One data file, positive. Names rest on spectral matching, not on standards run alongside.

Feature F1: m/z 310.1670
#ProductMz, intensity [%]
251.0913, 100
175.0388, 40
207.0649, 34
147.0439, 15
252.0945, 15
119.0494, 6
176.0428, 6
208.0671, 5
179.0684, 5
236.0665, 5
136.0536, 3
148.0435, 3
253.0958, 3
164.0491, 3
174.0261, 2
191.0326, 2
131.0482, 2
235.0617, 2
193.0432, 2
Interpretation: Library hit: Sinapine; C16H24NO5; [M]+; COc1cc(C=CC(=O)OCC[N+](C)(C)C)cc(OC)c1O. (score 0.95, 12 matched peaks). Observed at 3.0 min.
Peaks:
- 119.0494: C8H7O+
- 147.0439: C9H7O2+ coumaroyl acylium
- 179.0684: C10H11O3+ from *C=Cc1cc(OC)c(O)c(OC)c1
- 207.0649: C11H11O4+ from *C(=O)C=Cc1cc(OC)c(O)c(OC)c1
- 251.0913: C13H15O5+ from *CCOC(=O)C=Cc1cc(OC)c(O)c(OC)c1

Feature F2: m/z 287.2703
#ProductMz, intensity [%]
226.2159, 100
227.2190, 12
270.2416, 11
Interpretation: Ion C16H35N2O2+, likely [M+H]+ of C16H34N2O2; structure open. Confidence 0.99. Observed at 5.8 min.
Peaks:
- 226.2159: C14H28NO+
- 270.2416: C16H32NO2+
Candidates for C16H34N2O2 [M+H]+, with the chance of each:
- N-[2-(2-hydroxyethylamino)ethyl]dodecanamide, CCCCCCCCCCCC(=O)NCCNCCO 47%
- N-(2-aminoethyl)-N-(2-hydroxyethyl)dodecanamide, CCCCCCCCCCCC(=O)N(CCN)CCO 5%
- something else 48%

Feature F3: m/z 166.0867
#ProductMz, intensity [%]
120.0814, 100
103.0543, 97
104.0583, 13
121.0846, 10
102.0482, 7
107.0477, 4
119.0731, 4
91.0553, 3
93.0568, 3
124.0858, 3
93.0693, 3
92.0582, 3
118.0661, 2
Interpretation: [M+H]+, C9H11NO2, NC(Cc1ccccc1)C(=O)O, Phenylalanine [level 2]. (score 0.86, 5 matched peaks). Observed at 0.6 min.
Peaks:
- 91.0553: C7H7+ benzyl/tropylium
- 93.0693: C7H9+ from *Cc1ccccc1
- 103.0543: C8H7+
- 107.0477: C7H7O+
- 118.0661: C8H8N+
- 120.0814: C8H10N+ phenylalanine immonium

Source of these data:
Study organism: Homo sapiens
Mass spectrometer: maXis
Material: child mattress dust
Health: no asthma
Data set: Mattress Dust
MassIVE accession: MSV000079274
